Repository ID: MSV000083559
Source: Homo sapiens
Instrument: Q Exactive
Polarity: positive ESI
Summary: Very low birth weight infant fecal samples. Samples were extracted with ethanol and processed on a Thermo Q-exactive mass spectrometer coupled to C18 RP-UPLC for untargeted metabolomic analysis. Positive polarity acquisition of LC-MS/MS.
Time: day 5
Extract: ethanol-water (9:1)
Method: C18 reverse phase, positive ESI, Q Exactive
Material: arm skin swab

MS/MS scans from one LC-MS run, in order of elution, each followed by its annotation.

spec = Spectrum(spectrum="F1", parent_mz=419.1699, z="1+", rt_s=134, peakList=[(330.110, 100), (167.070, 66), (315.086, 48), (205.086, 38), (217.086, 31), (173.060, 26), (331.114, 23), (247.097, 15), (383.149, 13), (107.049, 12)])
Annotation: [M+H]+ of C22H26O8. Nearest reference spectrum syringaresinol, COc1cc(C2OCC3C(c4cc(OC)c(O)c(OC)c4)OCC23)cc(OC)c1O; the fit is partial, so an isomer is as likely. Compound class: Lignans, neolignans and related compounds / Furanoid lignans.
Fragment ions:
m/z 107.049 C7H7O+
m/z 167.070 C9H11O3+
m/z 173.060 C11H9O2+
m/z 205.086 C12H13O3+
m/z 217.086 C13H13O3+
m/z 247.097 C14H15O4+
m/z 315.086 C17H15O6+
m/z 330.110 C18H18O6+•

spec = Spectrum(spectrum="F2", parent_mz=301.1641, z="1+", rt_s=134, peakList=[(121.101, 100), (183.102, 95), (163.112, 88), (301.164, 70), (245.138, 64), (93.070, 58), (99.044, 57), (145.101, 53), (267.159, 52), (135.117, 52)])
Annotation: Ion formula C15H25O6+; adduct and structure open. Confidence 0.99.
Fragment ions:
m/z 93.070 C7H9+
m/z 99.044 C5H7O2+
m/z 135.117 C10H15+
m/z 145.101 C11H13+
m/z 163.112 C11H15O+
m/z 183.102 C10H15O3+
m/z 245.138 C12H21O5+ (C3H4O lost)
m/z 301.164 C15H25O6+ (precursor)

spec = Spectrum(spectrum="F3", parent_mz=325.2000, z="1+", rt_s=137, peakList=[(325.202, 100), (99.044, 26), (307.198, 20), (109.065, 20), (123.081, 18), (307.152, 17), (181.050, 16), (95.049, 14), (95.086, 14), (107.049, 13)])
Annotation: Ion formula C18H29O5+; adduct and structure open. Confidence 1.00.
Fragment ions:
m/z 95.049 C6H7O+
m/z 95.086 C7H11+
m/z 99.044 C5H7O2+
m/z 107.049 C7H7O+
m/z 109.065 C7H9O+
m/z 181.050 C9H9O4+
m/z 325.202 C18H29O5+ (precursor)

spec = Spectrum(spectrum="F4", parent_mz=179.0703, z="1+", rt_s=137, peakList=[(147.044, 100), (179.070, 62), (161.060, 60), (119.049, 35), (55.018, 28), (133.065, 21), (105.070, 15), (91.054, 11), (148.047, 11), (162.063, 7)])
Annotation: Coniferyl aldehyde, C10H10O3, [M+H]+, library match (level 2). SMILES COc1cc(C=CC=O)ccc1O. (Benzenoids > Phenols).
Fragment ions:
m/z 55.018 C3H3O+
m/z 91.054 C7H7+ benzyl/tropylium
m/z 105.070 C8H9+ (C2H2O3 lost)
m/z 119.049 C8H7O+ (C2H4O2 lost)
m/z 133.065 C9H9O+ (CH2O2 lost)
m/z 147.044 C9H7O2+ coumaroyl acylium
m/z 161.060 C10H9O2+ (H2O lost)
m/z 179.070 C10H11O3+ (precursor)

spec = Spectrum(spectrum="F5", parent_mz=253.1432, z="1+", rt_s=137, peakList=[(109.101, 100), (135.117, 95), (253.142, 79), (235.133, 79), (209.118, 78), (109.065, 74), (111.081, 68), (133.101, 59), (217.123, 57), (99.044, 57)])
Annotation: Ion formula C14H21O4+; adduct and structure open. Confidence 1.00.
Fragment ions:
m/z 99.044 C5H7O2+
m/z 109.065 C7H9O+
m/z 109.101 C8H13+
m/z 111.081 C7H11O+
m/z 133.101 C10H13+
m/z 135.117 C10H15+
m/z 209.118 C12H17O3+ (C2H4O lost)
m/z 217.123 C14H17O2+ (2 H2O lost)
m/z 235.133 C14H19O3+ (H2O lost)
m/z 253.142 C14H21O4+ (precursor)

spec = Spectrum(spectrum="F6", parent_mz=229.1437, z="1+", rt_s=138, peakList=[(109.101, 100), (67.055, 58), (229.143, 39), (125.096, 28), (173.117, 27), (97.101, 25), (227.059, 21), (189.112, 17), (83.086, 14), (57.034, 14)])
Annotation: Ion C12H21O4+, likely [M+H]+ of C12H20O4; structure open. Confidence 0.93.
Fragment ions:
m/z 57.034 C3H5O+
m/z 67.055 C5H7+
m/z 83.086 C6H11+
m/z 97.101 C7H13+
m/z 109.101 C8H13+
m/z 125.096 C8H13O+
m/z 173.117 C9H17O3+ (C3H4O lost)
m/z 189.112 C9H17O4+ (C3H4 lost)
m/z 229.143 C12H21O4+ (precursor)

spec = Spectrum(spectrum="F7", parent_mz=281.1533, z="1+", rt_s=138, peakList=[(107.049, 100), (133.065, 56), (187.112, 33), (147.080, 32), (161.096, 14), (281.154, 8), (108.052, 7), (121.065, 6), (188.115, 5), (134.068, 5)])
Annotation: Ion formula C19H21O2+; adduct and structure open. Confidence 0.98.
Fragment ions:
m/z 107.049 C7H7O+
m/z 121.065 C8H9O+
m/z 133.065 C9H9O+
m/z 147.080 C10H11O+
m/z 161.096 C11H13O+
m/z 187.112 C13H15O+ (C6H6O lost)
m/z 281.154 C19H21O2+ (precursor)

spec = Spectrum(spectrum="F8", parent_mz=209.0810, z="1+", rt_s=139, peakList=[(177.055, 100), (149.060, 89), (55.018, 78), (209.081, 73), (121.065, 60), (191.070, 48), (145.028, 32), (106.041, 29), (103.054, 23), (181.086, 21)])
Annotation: Level 3: C11H12O4 | [M+H]+ | Sinapaldehyde or isomer | COc1cc(C=CC=O)cc(OC)c1O.
Fragment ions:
m/z 55.018 C3H3O+
m/z 103.054 C8H7+
m/z 121.065 C8H9O+ (C3H4O3 lost)
m/z 145.028 C9H5O2+ (C2H8O2 lost)
m/z 149.060 C9H9O2+ (C2H4O2 lost)
m/z 177.055 C10H9O3+ (CH4O lost)
m/z 191.070 C11H11O3+ (H2O lost)
m/z 209.081 C11H13O4+ (precursor)
